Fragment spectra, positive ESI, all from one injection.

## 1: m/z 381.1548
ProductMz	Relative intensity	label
109.0649	0.18	C7H9O+
171.1166	0.19	C13H15+
229.1227	0.23	C15H17O2+
243.1383	0.17	C16H19O2+
257.1170	0.17	C16H17O3+
271.1326	0.23	C17H19O3+
285.1125	0.18	C17H17O4+
289.1440	0.24	C17H21O4+
299.1279	0.23	C18H19O4+
299.1644	0.20
317.1386	0.31	C18H21O5+
317.1745	0.23
335.1482	0.28	C18H23O6+
345.1330	0.29	C19H21O6+
345.1700	0.26
363.1436	0.45	C19H23O7+
363.1814	0.28
381.1527	1.00	precursor
Likely formula C19H24O8 ([M+H]+, ion C19H25O8+). It comes off at 328 s.

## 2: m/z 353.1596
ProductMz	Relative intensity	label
109.0649	0.18	C7H9O+
157.1012	0.17	C12H13+
159.1171	0.19	C12H15+
173.0965	0.18	C12H13O+
201.1275	0.18	C14H17O+
215.1069	0.21	C14H15O2+
229.1222	0.24	C15H17O2+
243.1382	0.24	C16H19O2+
247.1328	0.18	C15H19O3+
257.1167	0.21	C16H17O3+
271.1329	0.28	C17H19O3+
275.1281	0.22	C16H19O4+
289.1436	0.51	C17H21O4+
307.1542	0.25	C17H23O5+
317.1382	0.32	C18H21O5+
335.1104	0.16
335.1493	0.52	C18H23O6+
353.1579	1.00	precursor
Likely formula C18H24O7 ([M+H]+, ion C18H25O7+). It comes off at 323 s.

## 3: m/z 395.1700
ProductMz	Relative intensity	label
89.0598	0.34	C4H9O2+
133.0858	0.17	C6H13O3+
173.0958	0.17	C12H13O+
227.1075	0.18	C15H15O2+
229.1221	0.17	C15H17O2+
243.1021	0.17	C15H15O3+
257.1170	0.19	C16H17O3+
271.1328	0.23	C17H19O3+
285.1484	0.23	C18H21O3+
299.1277	0.19	C18H19O4+
303.1226	0.19	C17H19O5+
313.1442	0.29	C19H21O4+
331.1179	0.18	C18H19O6+
331.1545	0.35	C19H23O5+
359.1486	0.34	C20H23O6+
377.1142	0.22
377.1605	0.36	C20H25O7+
395.1690	1.00	precursor
Likely formula C20H26O8 ([M+H]+, ion C20H27O8+). It comes off at 308 s.

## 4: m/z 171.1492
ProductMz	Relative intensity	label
83.0857	0.03
88.9527	0.03
91.0543	0.03
93.0699	0.05	C7H9+
95.0856	0.04	C7H11+
100.1121	0.03
107.0856	0.02
109.1012	0.20	C8H13+
111.0804	0.07	C7H11O+
111.1167	0.03
119.0855	0.05
125.0960	0.04	C8H13O+
136.1121	0.03
137.0961	0.07
154.1227	1.00	C9H16NO+
171.1492	0.13	precursor
Likely formula C9H18N2O ([M+H]+, ion C9H19N2O+). It comes off at 351 s.
Chance of each structure for C9H18N2O [M+H]+: 2-[1-(aminomethyl)cyclohexyl]acetamide, NCC1(CC(N)=O)CCCCC1 (18%) | 7-(3-aminopropyl)azepan-2-one, NCCCC1CCCCC(=O)N1 (3%) | none of these (79%)

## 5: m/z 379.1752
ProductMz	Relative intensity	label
157.1016	0.13	C12H13+
171.1171	0.12	C13H15+
187.1117	0.11	C13H15O+
199.1113	0.11	C14H15O+
241.1228	0.15	C16H17O2+
255.1380	0.13	C17H19O2+
269.1534	0.16	C18H21O2+
273.1485	0.12	C17H21O3+
287.1283	0.12	C17H19O4+
297.1485	0.16	C19H21O3+
301.1429	0.15	C18H21O4+
315.1233	0.15	C18H19O5+
315.1593	0.25	C19H23O4+
333.1663	0.12
343.1544	0.22	C20H23O5+
361.1272	0.19
361.1645	0.29	C20H25O6+
379.1738	1.00	precursor
Likely formula C20H26O7 ([M+H]+, ion C20H27O7+). It comes off at 344 s.

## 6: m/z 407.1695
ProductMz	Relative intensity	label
89.0598	0.26	C4H9O2+
107.0856	0.08	C8H11+
117.0548	0.29	C5H9O3+
133.0861	0.16	C6H13O3+
255.1380	0.09	C17H19O2+
283.1332	0.09	C18H19O3+
297.1482	0.11	C19H21O3+
315.1592	0.08	C19H23O4+
325.1432	0.08	C20H21O4+
329.1386	0.10	C19H21O5+
343.1544	0.19	C20H23O5+
361.1641	0.11	C20H25O6+
371.1448	0.10
371.1867	0.08
375.1427	0.08
389.1542	0.21
389.1972	0.11
407.1685	1.00	precursor
Ion formula C21H27O8+; adduct and structure open. It comes off at 360 s.

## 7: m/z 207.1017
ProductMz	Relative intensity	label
105.0699	0.30	C8H9+
107.0856	0.19	C8H11+
109.0650	0.11	C7H9O+
109.1014	0.11	C8H13+
119.0856	0.57	C9H11+
123.0805	0.16	C8H11O+
133.1011	0.49	C10H13+
137.0963	0.14	C9H13O+
147.0804	0.44	C10H11O+
151.1119	0.13	C10H15O+
161.0962	0.82	C11H13O+
163.1119	0.14	C11H15O+
165.0550	0.19	C9H9O3+
165.0911	0.27	C10H13O2+
179.1067	1.00	C11H15O2+
189.0909	0.81	C12H13O2+
189.1259	0.11
207.1008	0.43	precursor
Ion formula C12H15O3+; adduct and structure open. It comes off at 335 s.

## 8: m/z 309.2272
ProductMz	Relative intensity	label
117.0910	1.00	C6H13O2+
119.0854	0.11	C9H11+
135.0805	0.12	C9H11O+
137.0960	0.10	C9H13O+
157.1012	0.11	C12H13+
159.1171	0.10	C12H15+
175.1116	0.11
175.1331	0.18	C9H19O3+
203.1064	0.13
217.1222	0.14
245.1172	0.17
249.1106	0.10
263.1270	0.13
273.1122	0.10
277.0815	0.10
291.1228	0.20
291.1597	0.14
309.2279	0.13	precursor
Likely formula C15H32O6 ([M+H]+, ion C15H33O6+). It comes off at 324 s.

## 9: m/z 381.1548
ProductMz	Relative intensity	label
157.1014	0.09	C12H13+
213.1270	0.09	C15H17O+
215.1068	0.11	C14H15O2+
229.1231	0.12	C15H17O2+
253.1225	0.10	C17H17O2+
257.1175	0.12	C16H17O3+
271.1331	0.12	C17H19O3+
275.1278	0.09	C16H19O4+
285.1119	0.09	C17H17O4+
289.1436	0.09	C17H21O4+
299.1281	0.15	C18H19O4+
303.1236	0.09	C17H19O5+
317.1385	0.19	C18H21O5+
335.1495	0.14	C18H23O6+
345.1333	0.17	C19H21O6+
345.1703	0.11
363.1443	0.21	C19H23O7+
381.1527	1.00	precursor
Ion formula C19H25O8+; adduct and structure open. It comes off at 311 s.

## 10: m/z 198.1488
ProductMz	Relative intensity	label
83.0856	0.01
91.0542	0.02
109.1012	0.04	C8H13+
110.0965	0.05	C7H12N+
137.0961	0.02
138.0912	0.03	C8H12NO+
152.1434	0.21	C10H18N+
170.1540	0.02
180.1383	0.62	C11H18NO+
198.1488	1.00	precursor
Ion formula C11H20NO2+; adduct and structure open. It comes off at 332 s.

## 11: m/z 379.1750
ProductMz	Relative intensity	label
87.0441	0.18	C4H7O2+
89.0597	0.22	C4H9O2+
103.0390	0.43	C4H7O3+
103.0754	0.09	C5H11O2+
104.0423	0.07
117.0546	1.00	C5H9O3+
118.0580	0.19
133.0859	0.12	C6H13O3+
157.1008	0.05	C12H13+
161.0808	0.07	C7H13O4+
255.1384	0.05	C17H19O2+
297.1490	0.07	C19H21O3+
301.1434	0.05	C18H21O4+
315.1590	0.09	C19H23O4+
343.1545	0.09	C20H23O5+
361.1264	0.07
361.1649	0.12	C20H25O6+
379.1741	0.35	precursor
Likely formula C20H26O7 ([M+H]+, ion C20H27O7+). It comes off at 337 s.

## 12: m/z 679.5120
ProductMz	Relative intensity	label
96.0812	0.11	C6H10N+
113.1074	0.06	C6H13N2+
114.0916	0.42	C6H12NO+
140.0708	0.04	C7H10NO2+
150.9377	0.04
167.1862	0.04
209.1646	0.25	C12H21N2O+
226.1922	0.08	C12H24N3O+
228.1600	0.14	C12H22NO3+
322.2484	0.21	C18H32N3O2+
339.2778	0.06
341.2439	0.06	C18H33N2O4+
435.3337	0.14	C24H43N4O3+
548.4143	0.10
661.4990	0.28
674.8934	0.05
679.5118	1.00	precursor
Ion formula C36H67N6O6+; adduct and structure open. Class: Lactams. It comes off at 313 s.

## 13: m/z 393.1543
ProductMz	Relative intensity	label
109.0647	0.11	C7H9O+
161.0963	0.09	C11H13O+
227.1078	0.11
241.1223	0.13	C16H17O2+
255.1390	0.11	C17H19O2+
269.1187	0.11
283.1327	0.13	C18H19O3+
287.1281	0.09	C17H19O4+
301.1438	0.12	C18H21O4+
311.1282	0.09	C19H19O4+
315.1233	0.08	C18H19O5+
329.1386	0.19	C19H21O5+
329.1759	0.10
347.1500	0.12	C19H23O6+
357.1338	0.12	C20H21O6+
357.1702	0.12
375.1443	0.31	C20H23O7+
393.1532	1.00	precursor
Ion formula C20H25O8+; adduct and structure open. It comes off at 303 s.

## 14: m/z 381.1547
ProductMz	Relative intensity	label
173.0959	0.17	C12H13O+
215.1070	0.24	C14H15O2+
229.1221	0.21	C15H17O2+
243.1010	0.17	C15H15O3+
243.1375	0.19	C16H19O2+
257.1169	0.26	C16H17O3+
271.1329	0.28	C17H19O3+
289.1434	0.23	C17H21O4+
299.1279	0.31	C18H19O4+
299.1641	0.17
303.1237	0.21	C17H19O5+
317.1382	0.51	C18H21O5+
335.1490	0.26	C18H23O6+
345.1335	0.31	C19H21O6+
345.1706	0.20
349.1312	0.17
363.1441	0.49	C19H23O7+
381.1526	1.00	precursor
Likely formula C19H24O8 ([M+H]+, ion C19H25O8+). It comes off at 305 s.

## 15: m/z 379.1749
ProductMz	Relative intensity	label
157.1014	0.10	C12H13+
171.1169	0.11	C13H15+
173.0958	0.11	C12H13O+
199.1126	0.10	C14H15O+
213.1272	0.10	C15H17O+
245.1531	0.10	C16H21O2+
255.1367	0.13
269.1534	0.14	C18H21O2+
273.1491	0.13	C17H21O3+
283.1327	0.16	C18H19O3+
297.1486	0.14	C19H21O3+
301.1431	0.14	C18H21O4+
315.1593	0.26	C19H23O4+
333.1701	0.17	C19H25O5+
343.1540	0.19	C20H23O5+
361.1259	0.13
361.1649	0.37	C20H25O6+
379.1733	1.00	precursor
Likely formula C20H26O7 ([M+H]+, ion C20H27O7+). It comes off at 363 s.

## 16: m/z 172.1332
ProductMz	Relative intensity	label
81.0699	0.06	C6H9+
83.0855	0.05	C6H11+
85.0648	0.02
91.0541	0.04
93.0698	0.03
95.0854	0.08	C7H11+
109.1010	1.00	C8H13+
111.0801	0.04
119.0853	0.09	C9H11+
137.0958	0.06	C9H13O+
155.1063	0.16	C9H15O2+
172.1329	0.02	precursor
Ion formula C9H18NO2+; adduct and structure open. It comes off at 348 s.

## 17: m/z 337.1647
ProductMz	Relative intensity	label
107.0858	0.13	C8H11+
157.1013	0.14	C12H13+
159.1168	0.15	C12H15+
171.1166	0.13	C13H15+
189.0908	0.13	C12H13O2+
217.1223	0.14	C14H17O2+
231.1378	0.14	C15H19O2+
233.0791	0.22
245.1549	0.13
255.1379	0.13	C17H19O2+
259.1332	0.14	C16H19O3+
261.1101	0.16
273.1486	0.26	C17H21O3+
291.1596	0.16	C17H23O4+
293.1366	0.23
301.1435	0.21	C18H21O4+
319.1541	0.33	C18H23O5+
337.1633	1.00	precursor
Likely formula C18H24O6 ([M+H]+, ion C18H25O6+). It comes off at 360 s.

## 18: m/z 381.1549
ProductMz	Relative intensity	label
89.0599	1.00	C4H9O2+
133.0860	0.50	C6H13O3+
166.0904	0.08
177.1124	0.17	C8H17O4+
188.1032	0.09
229.1223	0.10	C15H17O2+
243.1381	0.08	C16H19O2+
257.1172	0.10	C16H17O3+
271.1332	0.13	C17H19O3+
275.1278	0.08	C16H19O4+
289.1441	0.08	C17H21O4+
299.1279	0.12	C18H19O4+
303.1237	0.10	C17H19O5+
317.1388	0.18	C18H21O5+
335.1508	0.08
345.1342	0.10	C19H21O6+
363.1450	0.24	C19H23O7+
381.1534	0.36	precursor
Likely formula C19H24O8 ([M+H]+, ion C19H25O8+). It comes off at 299 s.

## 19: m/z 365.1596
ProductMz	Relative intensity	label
157.1012	0.12	C12H13+
199.1119	0.12	C14H15O+
213.1268	0.10	C15H17O+
227.1431	0.09	C16H19O+
241.1225	0.12	C16H17O2+
255.1383	0.12	C17H19O2+
259.1333	0.12	C16H19O3+
273.1491	0.14	C17H21O3+
283.1329	0.12	C18H19O3+
287.1281	0.11	C17H19O4+
301.1434	0.23	C18H21O4+
301.1796	0.10
319.1547	0.17	C18H23O5+
329.1386	0.14	C19H21O5+
329.1751	0.09
347.1487	0.32	C19H23O6+
347.1859	0.13
365.1577	1.00	precursor
Likely formula C19H24O7 ([M+H]+, ion C19H25O7+). It comes off at 346 s.

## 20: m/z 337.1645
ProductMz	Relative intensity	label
119.0853	0.12	C9H11+
145.1012	0.14	C11H13+
159.1171	0.12	C12H15+
187.1114	0.13	C13H15O+
199.1120	0.13	C14H15O+
213.1274	0.16	C15H17O+
217.1228	0.13	C14H17O2+
227.1425	0.15	C16H19O+
231.1379	0.20	C15H19O2+
245.1538	0.21	C16H21O2+
255.1380	0.14	C17H19O2+
259.1331	0.15	C16H19O3+
273.1487	0.31	C17H21O3+
277.1433	0.14	C16H21O4+
291.1588	0.25	C17H23O4+
301.1430	0.24	C18H21O4+
319.1541	0.43	C18H23O5+
337.1630	1.00	precursor
Likely formula C18H24O6 ([M+H]+, ion C18H25O6+). It comes off at 368 s.

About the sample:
Source given for the study: environmental samples
Acquired on: Q Exactive
Extract: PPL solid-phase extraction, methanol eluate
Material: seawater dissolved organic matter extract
Setting: dark incubation experiment
Study: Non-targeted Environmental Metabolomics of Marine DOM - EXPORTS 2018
